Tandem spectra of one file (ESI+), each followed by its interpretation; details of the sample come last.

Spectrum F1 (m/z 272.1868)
- abundant, above 20% of base peak: 100.040 [C4H6NO2+],115.040 [C5H7O3+],123.117 [C9H15+],132.066 [C5H10NO3+],216.124 [C10H18NO4+ (C4H8 lost)]
- less abundant, 5-20%: 81.071 [C6H9+],172.097 [C8H14NO3+],184.098 [C9H14NO3+ (C5H12O lost)],193.159 [C13H21O+ (CH5NO3 lost)],254.176 [C14H24NO3+ (H2O lost)],272.186 [C14H26NO4+ precursor]
- low abundance, below 5%: 84.082 [C5H10N+],87.045 [C4H7O2+],237.186
ID: Ion C14H26NO4+, likely [M+H]+ of C14H25NO4; structure open. Likely class: Fatty Acyls. (p = 0.99). It comes off at 275 s.
Candidates for C14H25NO4 [M+H]+, with the chance of each: COC(=O)CCC(=O)N1C(C)(C)CC(O)CC1(C)C (in silico), p=0.18; COC(=O)CCC(=O)OC1CC(C)(C)NC(C)(C)C1, p=0.03; other, p=0.79

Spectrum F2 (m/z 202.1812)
- abundant, above 20% of base peak: 83.086 [C6H11+],86.097,88.077,125.133 [C9H17+ (C2H7NO2 lost)],142.160,184.170 [C11H22NO+ (H2O lost)],202.181 [C11H24NO2+ precursor]
- less abundant, 5-20%: 100.077,100.113,102.092,118.123,128.108,159.092,184.136
ID: Composition C11H24NO2+; not identified further. (p = 0.99). It comes off at 265 s.

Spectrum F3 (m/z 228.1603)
- abundant, above 20% of base peak: 85.066 [C5H9O+],109.065 [C7H9O+],113.060 [C6H9O2+],135.081 [C9H11O+ (C3H11NO2 lost)],151.112 [C10H15O+ (C2H7NO2 lost)],175.112 [C12H15O+ (2 H2O + NH3 lost)],193.123 [C12H17O2+ (H2O + NH3 lost)],211.134 [C12H19O3+ (NH3 lost)]
- less abundant, 5-20%: 107.086 [C8H11+],109.102 [C8H13+],123.117 [C9H15+],147.117 [C11H15+ (CH7NO3 lost)],165.128 [C11H17O+ (CH5NO2 lost)],211.109
ID: Composition C12H22NO3+; not identified further. (p = 1.00). It comes off at 273 s.

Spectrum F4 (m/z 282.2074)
- abundant, above 20% of base peak: 168.139 [C10H18NO+],196.134 [C11H18NO2+ (C5H10O lost)],282.208 [C16H28NO3+ precursor]
- less abundant, 5-20%: 83.074,96.082 [C6H10N+],107.086 [C8H11+],135.117 [C10H15+],150.128 [C10H16N+],151.112 [C10H15O+],152.144 [C10H18N+],184.134 [C10H18NO2+ (C6H10O lost)],236.202 [C15H26NO+ (CH2O2 lost)],264.197 [C16H26NO2+ (H2O lost)]
- low abundance, below 5%: 136.062
ID: Ion C16H28NO3+, likely [M+H]+ of C16H27NO3; structure open. (p = 0.78). It comes off at 280 s.

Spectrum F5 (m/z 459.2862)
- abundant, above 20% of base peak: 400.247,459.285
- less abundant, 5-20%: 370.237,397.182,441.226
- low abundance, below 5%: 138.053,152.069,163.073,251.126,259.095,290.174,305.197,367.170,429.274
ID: No confident match or formula. It comes off at 284 s.

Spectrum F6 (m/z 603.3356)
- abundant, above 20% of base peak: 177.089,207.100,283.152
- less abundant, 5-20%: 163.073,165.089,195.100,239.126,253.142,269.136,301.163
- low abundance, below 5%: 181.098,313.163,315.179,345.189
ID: No annotation. It comes off at 282 s.

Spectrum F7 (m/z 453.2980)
- abundant, above 20% of base peak: 86.061 [C4H8NO+],95.050 [C6H7O+],123.045 [C7H7O2+],140.071 [C7H10NO2+],147.117 [C11H15+],165.128 [C11H17O+],182.155 [C11H20NO+],296.223 [C17H30NO3+]
- less abundant, 5-20%: 97.066 [C6H9O+],164.144 [C11H18N+],286.181,303.208 [C18H27N2O2+],314.234 [C17H32NO4+],453.293 [C24H41N2O6+ precursor]
ID: Ion formula probably C24H41N2O6+. (p = 0.81). It comes off at 280 s.

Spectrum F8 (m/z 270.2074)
- abundant, above 20% of base peak: 79.055 [C6H7+],81.071 [C6H9+],93.071 [C7H9+],95.086 [C7H11+],121.102 [C9H13+],132.103 [C6H14NO2+],156.139 [C9H18NO+],226.181 [C13H24NO2+ (C2H4O lost)],270.208 [C15H28NO3+ precursor]
- less abundant, 5-20%: 83.086 [C6H11+],138.128 [C9H16N+],139.112 [C9H15O+],144.103 [C7H14NO2+],252.197 [C15H26NO2+ (H2O lost)]
ID: Composition C15H28NO3+; not identified further. (p = 0.99). It comes off at 277 s.

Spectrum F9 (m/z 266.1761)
- abundant, above 20% of base peak: 117.071 [C9H9+],135.081 [C9H11O+]
- less abundant, 5-20%: 93.071 [C7H9+],94.066 [C6H8N+],107.086 [C8H11+],115.055 [C9H7+],132.103 [C6H14NO2+],134.097 [C9H12N+],152.108 [C9H14NO+]
- low abundance, below 5%: 79.055 [C6H7+],91.055,109.065,208.134,266.176 [C15H24NO3+ precursor]
ID: Composition C15H24NO3+; not identified further. (p = 1.00). It comes off at 276 s.

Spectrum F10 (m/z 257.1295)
- abundant, above 20% of base peak: 229.099 [C13H13N2O2+ (C2H4 lost)],229.134 [C14H17N2O+ (CO lost)],242.106 [C14H14N2O2+•],257.129 [C15H17N2O2+ precursor]
- less abundant, 5-20%: 110.061 [C6H8NO+],123.081 [C8H11O+],184.113 [C13H14N+ (C2H3NO2 lost)],187.087 [C11H11N2O+ (C4H6O lost)],200.095 [C12H12N2O+•],201.139 [C13H17N2+ (C2O2 lost)],212.108 [C14H14NO+ (CH3NO lost)],228.090 [C13H12N2O2+•],240.196
- low abundance, below 5%: 240.103 [C15H14NO2+ (NH3 lost)]
ID: Composition C15H17N2O2+; not identified further. (p = 1.00). It comes off at 270 s.

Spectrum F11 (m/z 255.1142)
- abundant, above 20% of base peak: 110.061 [C6H8NO+],138.055 [C7H8NO2+],185.108 [C12H13N2+ (C3H2O2 lost)],213.103 [C13H13N2O+ (C2H2O lost)],255.114 [C15H15N2O2+ precursor]
- less abundant, 5-20%: 211.124 [C14H15N2+ (CO2 lost)],227.119 [C14H15N2O+ (CO lost)]
- low abundance, below 5%: 81.034,84.082 [C5H10N+],126.092,128.071,184.076,199.054,210.092 [C14H12NO+ (CH3NO lost)]
ID: Composition C15H15N2O2+; not identified further. (p = 0.99). It comes off at 266 s.
Candidates for C15H14N2O2 [M+H]+, with the chance of each: 3-[2-(1H-indol-3-yl)-2-oxoethylidene]piperidin-2-one, O=C1NCCCC1=CC(=O)c1c[nH]c2ccccc12, p=0.25; other, p=0.75

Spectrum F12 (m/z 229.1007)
- abundant, above 20% of base peak: 181.098 [C9H13N2O2+ (CH4S lost)]
- less abundant, 5-20%: 125.072 [C6H9N2O+],153.103 [C8H13N2O+ (C2H4OS lost)],229.101 [C10H17N2O2S+ precursor]
- low abundance, below 5%: 109.077,135.092
ID: Ion C10H17N2O2S+, likely [M+H]+ of C10H16N2O2S; structure open. (p = 0.96). It comes off at 282 s.
Candidates for C10H16N2O2S [M+H]+, with the chance of each: cyclo(methionylpropyl), CSCCC1NC(=O)C2CCCN2C1=O, p=0.35; other, p=0.65

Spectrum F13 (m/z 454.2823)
- abundant, above 20% of base peak: 79.055 [C6H7+],81.071 [C6H9+],91.055 [C7H7+],93.071 [C7H9+],99.081 [C6H11O+],105.071 [C8H9+],117.071 [C9H9+],129.071 [C10H9+],131.086 [C10H11+],145.102 [C11H13+],149.097 [C10H13O+],155.086 [C12H11+],365.212 [C24H29O3+ (H11NO4 lost)],383.223 [C24H31O4+ (H9NO3 lost)]
ID: Ion C24H40NO7+, likely [M+NH4]+ of C24H36O7; structure open. (p = 0.96). It comes off at 266 s.

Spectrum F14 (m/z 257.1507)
- abundant, above 20% of base peak: 88.040 [C3H6NO2+],144.102 [C7H14NO2+]
- less abundant, 5-20%: 86.061 [C4H8NO+]
- low abundance, below 5%: 102.056
ID: Ion formula probably C12H21N2O4+. (p = 0.51). It comes off at 284 s.

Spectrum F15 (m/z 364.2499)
- abundant, above 20% of base peak: 86.061 [C4H8NO+]
- less abundant, 5-20%: 147.117 [C11H15+],157.102 [C12H13+],175.112 [C12H15O+],182.119 [C10H16NO2+],197.133 [C15H17+],215.144 [C15H19O+],232.170 [C15H22NO+],346.239 [C21H32NO3+ (H2O lost)]
- low abundance, below 5%: 145.102 [C11H13+],149.097 [C10H13O+],173.133 [C13H17+],233.154 [C15H21O2+],250.181
ID: Composition C21H34NO4+; not identified further. (p = 0.99). It comes off at 285 s.

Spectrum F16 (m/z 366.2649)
- abundant, above 20% of base peak: 86.061 [C4H8NO+],234.186 [C15H24NO+]
- less abundant, 5-20%: 145.102 [C11H13+],163.112 [C11H15O+],199.149 [C15H19+],217.160 [C15H21O+],348.255 [C21H34NO3+ (H2O lost)]
- low abundance, below 5%: 97.066 [C6H9O+],100.077 [C5H10NO+],119.086,133.102,162.128,182.118,216.176
ID: Ion C21H36NO4+, likely [M+H]+ of C21H35NO4; structure open. (p = 0.80). It comes off at 268 s.

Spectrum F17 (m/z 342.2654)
- abundant, above 20% of base peak: 123.118 [C9H15+],342.265 [C19H36NO4+ precursor]
- less abundant, 5-20%: 81.071 [C6H9+],84.082 [C5H10N+],140.144 [C9H18N+]
- low abundance, below 5%: 79.055,95.086 [C7H11+],121.102,133.064,139.112,203.129 [C10H19O4+],211.042
ID: Composition C19H36NO4+; not identified further. (p = 1.00). It comes off at 266 s.

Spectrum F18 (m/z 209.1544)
- abundant, above 20% of base peak: 81.034 [C5H5O+],93.071 [C7H9+],97.066 [C6H9O+],151.112 [C10H15O+ (C3H6O lost)]
- less abundant, 5-20%: 79.055 [C6H7+],81.071 [C6H9+],91.055 [C7H7+],95.086 [C7H11+],105.071 [C8H9+],107.086 [C8H11+],111.081 [C7H11O+ (C6H10O lost)],125.097 [C8H13O+ (C5H8O lost)],133.102 [C10H13+ (C3H8O2 lost)],191.143
ID: Composition C13H21O2+; not identified further. (p = 1.00). It comes off at 275 s.

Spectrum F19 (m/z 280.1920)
- abundant, above 20% of base peak: 149.097 [C10H13O+],152.071 [C8H10NO2+],262.181 [C16H24NO2+ (H2O lost)],280.191 [C16H26NO3+ precursor]
- less abundant, 5-20%: 84.082 [C5H10N+],95.086 [C7H11+],109.066 [C7H9O+],126.092 [C7H12NO+],131.086 [C10H11+],168.103 [C9H14NO2+],233.155 [C15H21O2+ (CH5NO lost)],239.082
- low abundance, below 5%: 166.123 [C10H16NO+],237.185 [C15H25O2+ (HNCO lost)]
ID: Composition C16H26NO3+; not identified further. (p = 1.00). It comes off at 268 s.

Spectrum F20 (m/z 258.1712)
- abundant, above 20% of base peak: 111.081 [C7H11O+],113.060 [C6H9O2+],223.134 [C13H19O3+ (H2O + NH3 lost)],241.144 [C13H21O4+ (NH3 lost)]
- less abundant, 5-20%: 121.102 [C9H13+],177.128 [C12H17O+ (CH7NO3 lost)],195.139 [C12H19O2+ (CH5NO2 lost)],205.123 [C13H17O2+ (2 H2O + NH3 lost)]
- low abundance, below 5%: 258.173 [C13H24NO4+ precursor]
ID: Composition C13H24NO4+; not identified further. Likely class: Lactones. (p = 1.00). It comes off at 274 s.

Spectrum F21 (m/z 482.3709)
- abundant, above 20% of base peak: 200.202 [C12H26NO+],244.228 [C14H30NO2+],482.371 [C24H52NO8+ precursor]
- less abundant, 5-20%: 88.077 [C4H10NO+],102.092 [C5H12NO+],288.254 [C16H34NO3+],420.333 [C22H46NO6+ (C2H6O2 lost)],464.360 [C24H50NO7+ (H2O lost)]
- low abundance, below 5%: 89.061 [C4H9O2+],132.102 [C6H14NO2+],146.118 [C7H16NO2+],156.175 [C10H22N+],184.207,376.307 [C20H42NO5+]
ID: Ion formula probably C24H52NO8+. (p = 0.89). It comes off at 272 s.

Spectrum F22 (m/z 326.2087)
- abundant, above 20% of base peak: 115.087 [C5H11N2O+]
- less abundant, 5-20%: 86.097 [C5H12N+],184.134 [C10H18NO2+]
- low abundance, below 5%: 309.182
ID: Ion C16H28N3O4+, likely [M+H]+ of C16H27N3O4; structure open. Likely class: Carboxylic acids and derivatives. (p = 0.86). It comes off at 276 s.

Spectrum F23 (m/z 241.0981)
- abundant, above 20% of base peak: 211.087 [C13H11N2O+ (CH2O lost)],223.087 [C14H11N2O+ (H2O lost)],241.098 [C14H13N2O2+ precursor]
- less abundant, 5-20%: 185.072 [C11H9N2O+ (C3H4O lost)]
- low abundance, below 5%: 129.103,167.061,169.076,213.067 [C12H9N2O2+ (C2H4 lost)]
ID: Ion C14H13N2O2+, likely [M+H]+ of C14H12N2O2; structure open. (p = 1.00). It comes off at 283 s.
Candidates for C14H12N2O2 [M+H]+, with the chance of each: 3-hydroxy-1-(9H-pyrido[3,4-b]indol-1-yl)propan-1-one, O=C(CCO)c1nccc2c1[nH]c1ccccc12 (in silico), p=0.21; other, p=0.79

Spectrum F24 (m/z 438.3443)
- abundant, above 20% of base peak: 200.202 [C12H26NO+],244.228 [C14H30NO2+],438.344 [C22H48NO7+ precursor]
- less abundant, 5-20%: 88.077 [C4H10NO+],102.092 [C5H12NO+],288.254 [C16H34NO3+],376.307 [C20H42NO5+ (C2H6O2 lost)],420.333 [C22H46NO6+ (H2O lost)]
- low abundance, below 5%: 89.061,132.103 [C6H14NO2+],146.118 [C7H16NO2+],155.071 [C8H11O3+],217.108 [C10H17O5+],332.281 [C18H38NO4+]
ID: Level 4: C22H47NO7 | [M+H]+. It comes off at 268 s.

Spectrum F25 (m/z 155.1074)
- abundant, above 20% of base peak: 95.086 [C7H11+ (C2H4O2 lost)],97.066 [C6H9O+ (C3H6O lost)],109.102 [C8H13+ (CH2O2 lost)],137.097 [C9H13O+ (H2O lost)]
- less abundant, 5-20%: 81.071 [C6H9+ (C3H6O2 lost)],155.107 [C9H15O2+ precursor]
- low abundance, below 5%: 93.071,107.086,119.086 [C9H11+ (2 H2O lost)]
ID: Composition C9H15O2+; not identified further. May be an in-source fragment. (p = 1.00). It comes off at 266 s.

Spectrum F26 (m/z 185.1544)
- abundant, above 20% of base peak: 81.071 [C6H9+],85.066,93.071 [C7H9+ (C4H12O2 lost)],107.086 [C8H11+ (C3H10O2 lost)],109.102 [C8H13+ (C3H8O2 lost)],121.102 [C9H13+ (C2H8O2 lost)],149.133 [C11H17+ (2 H2O lost)]
- less abundant, 5-20%: 79.055,83.086 [C6H11+],95.086 [C7H11+ (C4H10O2 lost)],97.102,167.144 [C11H19O+ (H2O lost)],185.154 [C11H21O2+ precursor]
- low abundance, below 5%: 125.097 [C8H13O+ (C3H8O lost)]
ID: Level 3: C11H20O2 | [M+H]+ | delta-Undecalactone or isomer | CCCCCCC1CCCC(=O)O1 Could also be gamma-Undecalactone (CCCCCCCC1CCC(=O)O1). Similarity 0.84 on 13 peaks. It comes off at 283 s.

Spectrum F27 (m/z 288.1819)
- abundant, above 20% of base peak: 89.061 [C4H9O2+],121.065 [C8H9O+],133.087 [C6H13O3+],165.092,271.155 [C14H23O5+ (NH3 lost)]
- less abundant, 5-20%: 91.055 [C7H7+],93.071 [C7H9+],95.050 [C6H7O+],121.102 [C9H13+],133.102 [C10H13+],137.097 [C9H13O+],147.081 [C10H11O+],147.117 [C11H15+],209.118 [C12H17O3+ (C2H9NO2 lost)]
ID: Composition C14H26NO5+; not identified further. (p = 1.00). It comes off at 265 s.

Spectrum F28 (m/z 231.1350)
- abundant, above 20% of base peak: 110.037 [C6H6O2+•],111.045 [C6H7O2+],121.102 [C9H13+],123.117 [C9H15+],128.047,149.097,167.107,214.108 [C10H16NO4+ (NH3 lost)]
- less abundant, 5-20%: 82.042,83.050 [C5H7O+],165.092,166.099,183.102,213.049
ID: Ion C10H19N2O4+, likely [M+NH4]+ of C10H15NO4; structure open. (p = 0.95). It comes off at 270 s.

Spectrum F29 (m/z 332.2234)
- abundant, above 20% of base peak: 146.097 [C10H12N+],192.103 [C11H14NO2+],314.212 [C20H28NO2+ (H2O lost)],332.223 [C20H30NO3+ precursor]
- less abundant, 5-20%: 103.055 [C8H7+],105.071 [C8H9+],120.081 [C8H10N+],123.118 [C9H15+],131.050 [C9H7O+],149.060 [C9H9O2+],166.087 [C9H12NO2+],252.150,286.218 [C19H28NO+ (CH2O2 lost)]
- low abundance, below 5%: 184.113 [C13H14N+]
ID: Composition C20H30NO3+; not identified further. (p = 0.99). It comes off at 279 s.

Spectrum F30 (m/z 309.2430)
- abundant, above 20% of base peak: 81.071 [C6H9+],85.066 [C5H9O+],123.081 [C8H11O+],133.102 [C10H13+]
- less abundant, 5-20%: 93.071 [C7H9+],95.086 [C7H11+],105.071 [C8H9+],111.081 [C7H11O+],119.086 [C9H11+],121.102 [C9H13+],131.086 [C10H11+],145.102 [C11H13+],215.180 [C16H23+ (C3H10O3 lost)],255.212 [C19H27+ (3 H2O lost)]
ID: Composition C19H33O3+; not identified further. (p = 0.99). It comes off at 284 s.

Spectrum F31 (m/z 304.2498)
- abundant, above 20% of base peak: 88.077 [C4H10NO+],106.087 [C4H12NO2+],286.239 [C16H32NO3+ (H2O lost)]
- less abundant, 5-20%: 225.186,304.250 [C16H34NO4+ precursor]
- low abundance, below 5%: 81.071 [C6H9+],121.102 [C9H13+],163.149 [C12H19+],173.097,173.133,190.123,268.229 [C16H30NO2+ (2 H2O lost)]
ID: Level 3: related to the [M+H]+ ion of a known compound, O=C(CCCCCCCCCO)N(CCO)CCO, with +C2H4 (+28.0313 Da). Formula C16H33NO4, [M+H]+. The link is tentative. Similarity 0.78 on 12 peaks. It comes off at 269 s.

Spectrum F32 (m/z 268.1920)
- abundant, above 20% of base peak: 79.055 [C6H7+],95.086 [C7H11+],119.086 [C9H11+],137.096 [C9H13O+],154.123 [C9H16NO+],184.134 [C10H18NO2+ (C5H8O lost)],268.191 [C15H26NO3+ precursor]
- less abundant, 5-20%: 91.055 [C7H7+],95.050 [C6H7O+],132.102 [C6H14NO2+],136.112 [C9H14N+],138.092 [C8H12NO+],226.181 [C13H24NO2+ (C2H2O lost)],250.181 [C15H24NO2+ (H2O lost)]
ID: Composition C15H26NO3+; not identified further. (p = 1.00). It comes off at 278 s.

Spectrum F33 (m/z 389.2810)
- abundant, above 20% of base peak: 84.082 [C5H10N+],100.076 [C5H10NO+],143.086 [C11H11+],145.102 [C11H13+],157.102 [C12H13+],171.117 [C13H15+],197.133 [C15H17+],199.149 [C15H19+],213.164 [C16H21+],223.149,241.159 [C17H21O+],258.186 [C17H24NO+]
- less abundant, 5-20%: 161.133 [C12H17+],184.134 [C10H18NO2+]
ID: The ion is best explained as C23H37N2O3+. It comes off at 279 s.

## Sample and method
The study covers: Epicoccum, Bacillus
Acquired on: Q Exactive
Preparation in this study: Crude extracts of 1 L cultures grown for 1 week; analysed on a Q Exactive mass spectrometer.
This injection: time: 1 week; material: crude extract of culture
Project: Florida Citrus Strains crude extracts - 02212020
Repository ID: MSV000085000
